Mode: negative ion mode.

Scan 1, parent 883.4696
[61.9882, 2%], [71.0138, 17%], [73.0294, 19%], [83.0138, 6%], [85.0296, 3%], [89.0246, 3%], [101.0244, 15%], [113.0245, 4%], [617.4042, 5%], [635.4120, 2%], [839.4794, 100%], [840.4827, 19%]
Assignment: Likely formula C45H72O17 ([M-H]-, ion C45H71O17-). (p = 0.97). Energy setting: 27.5.

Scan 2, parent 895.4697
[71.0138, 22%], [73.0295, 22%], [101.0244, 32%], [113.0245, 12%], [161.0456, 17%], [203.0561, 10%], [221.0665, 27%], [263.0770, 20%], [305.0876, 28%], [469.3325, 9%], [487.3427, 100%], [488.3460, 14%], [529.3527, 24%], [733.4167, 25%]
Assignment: Ion formula C46H71O17-; adduct and structure open. (p = 0.94). Energy setting: 27.5.

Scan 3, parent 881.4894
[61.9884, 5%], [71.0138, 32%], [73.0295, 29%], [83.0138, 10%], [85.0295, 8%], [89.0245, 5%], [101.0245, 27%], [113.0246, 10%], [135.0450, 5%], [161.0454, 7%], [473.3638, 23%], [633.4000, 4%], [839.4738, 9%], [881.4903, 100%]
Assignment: Fragment formulas: 101.0245 C4H5O3-, 73.0295 C3H5O2-, 71.0138 C3H3O2-. Ion formula C46H73O16-; adduct and structure open. (p = 0.93). Energy setting: 27.5.

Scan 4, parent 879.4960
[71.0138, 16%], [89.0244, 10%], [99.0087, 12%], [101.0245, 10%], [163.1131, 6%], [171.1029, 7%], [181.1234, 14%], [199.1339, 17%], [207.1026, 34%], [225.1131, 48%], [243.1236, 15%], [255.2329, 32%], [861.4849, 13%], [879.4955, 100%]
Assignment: Likely formula C43H76O18 ([M-H]-, ion C43H75O18-). (p = 0.90). Energy setting: 27.5.

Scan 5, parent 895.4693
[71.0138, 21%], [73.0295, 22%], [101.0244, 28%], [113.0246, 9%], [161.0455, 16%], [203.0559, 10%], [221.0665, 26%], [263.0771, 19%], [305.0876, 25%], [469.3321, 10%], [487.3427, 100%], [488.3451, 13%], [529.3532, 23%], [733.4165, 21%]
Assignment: Ion formula C46H71O17-; adduct and structure open. (p = 0.94). Energy setting: 27.5.

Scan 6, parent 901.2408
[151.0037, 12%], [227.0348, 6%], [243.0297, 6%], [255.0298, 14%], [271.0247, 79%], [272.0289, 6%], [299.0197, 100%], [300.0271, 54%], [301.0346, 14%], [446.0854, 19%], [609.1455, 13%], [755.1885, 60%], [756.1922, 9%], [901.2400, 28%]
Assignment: Likely formula C42H46O22 ([M-H]-, ion C42H45O22-). Class: Flavonoids. (p = 0.99). Energy setting: 27.5.
Chance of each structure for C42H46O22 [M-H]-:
Sarmenoside II, CC1OC(Oc2cc(O)c3c(=O)c(OC4OC(C)C(O)C(O)C4OC4OC(COC(=O)C=Cc5ccc(O)cc5)C(O)C(O)C4O)c(-c4ccc(O)c(O)c4)oc3c2)C(O)C(O)C1O (43%)
CC1OC(Oc2cc(O)c3c(=O)c(OC4OC(COC(=O)C=Cc5ccc(O)cc5)C(O)C(O)C4OC4OC(C)C(O)C(O)C4O)c(-c4ccc(O)c(O)c4)oc3c2)C(O)C(O)C1O (33%)
not listed (24%)

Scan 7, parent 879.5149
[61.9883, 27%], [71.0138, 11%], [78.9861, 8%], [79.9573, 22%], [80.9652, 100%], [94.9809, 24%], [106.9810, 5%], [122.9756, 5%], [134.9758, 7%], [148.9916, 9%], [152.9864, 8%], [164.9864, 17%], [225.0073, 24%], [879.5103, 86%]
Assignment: Not annotated. Energy setting: 27.5.

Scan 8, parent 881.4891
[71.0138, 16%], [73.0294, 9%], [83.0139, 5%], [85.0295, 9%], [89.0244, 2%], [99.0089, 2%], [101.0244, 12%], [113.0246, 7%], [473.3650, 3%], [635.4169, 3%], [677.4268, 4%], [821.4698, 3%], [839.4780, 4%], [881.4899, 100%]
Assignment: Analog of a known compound (CC(=O)OCC1OC(OC2CCC34CC35CC(O)C3(C)C(C(C)CCC=C(C)C(=O)O)C(O)CC3(C)C5CCC4C2(C)C)C(O)C(O)C1OC1OCC(O)C(O)C1O); mass difference +58.0419, +C3H6O. That gives C46H74O16 ([M-H]-). Treat the relationship as a lead only. Energy setting: 27.5.

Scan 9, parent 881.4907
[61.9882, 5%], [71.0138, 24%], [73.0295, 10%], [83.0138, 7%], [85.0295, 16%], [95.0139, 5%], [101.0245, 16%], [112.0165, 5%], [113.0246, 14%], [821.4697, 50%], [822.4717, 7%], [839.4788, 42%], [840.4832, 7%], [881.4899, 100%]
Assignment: Ion formula C46H73O16-; adduct and structure open. (p = 0.93). Energy setting: 27.5.

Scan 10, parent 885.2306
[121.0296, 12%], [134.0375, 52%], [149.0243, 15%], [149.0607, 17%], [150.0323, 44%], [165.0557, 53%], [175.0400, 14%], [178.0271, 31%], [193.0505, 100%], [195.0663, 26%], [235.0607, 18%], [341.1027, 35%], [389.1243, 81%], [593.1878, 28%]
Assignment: Unknown. Energy setting: 27.5.

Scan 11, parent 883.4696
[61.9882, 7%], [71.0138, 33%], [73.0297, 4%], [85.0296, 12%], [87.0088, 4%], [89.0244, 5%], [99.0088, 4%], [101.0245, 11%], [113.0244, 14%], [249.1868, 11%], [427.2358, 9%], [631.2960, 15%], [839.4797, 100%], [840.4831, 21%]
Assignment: Fragments: 839.4797 C44H71O15-, 71.0138 C3H3O2-. Likely formula C45H72O17 ([M-H]-, ion C45H71O17-). (p = 0.93). Energy setting: 27.5.

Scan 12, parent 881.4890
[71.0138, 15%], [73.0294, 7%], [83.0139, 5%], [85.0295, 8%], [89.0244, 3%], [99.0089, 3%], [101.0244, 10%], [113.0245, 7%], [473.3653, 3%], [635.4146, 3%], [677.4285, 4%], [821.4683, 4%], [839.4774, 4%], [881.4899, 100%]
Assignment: Fragments: 113.0245 C5H5O3-, 101.0244 C4H5O3-, 85.0295 C4H5O2-, 71.0138 C3H3O2-. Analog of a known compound (CC(=O)OCC1OC(OC2CCC34CC35CC(O)C3(C)C(C(C)CCC=C(C)C(=O)O)C(O)CC3(C)C5CCC4C2(C)C)C(O)C(O)C1OC1OCC(O)C(O)C1O); mass difference +58.0419, +C3H6O. Formula C46H74O16, [M-H]-. The formula is firmer than the structure. Energy setting: 27.5.

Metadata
Source given for the study: Adiantum capillus-veneris
Instrument: Q Exactive
Study: Reference metabolome of Adiantum capillus-veneris, several tissues, redundant spectra removed
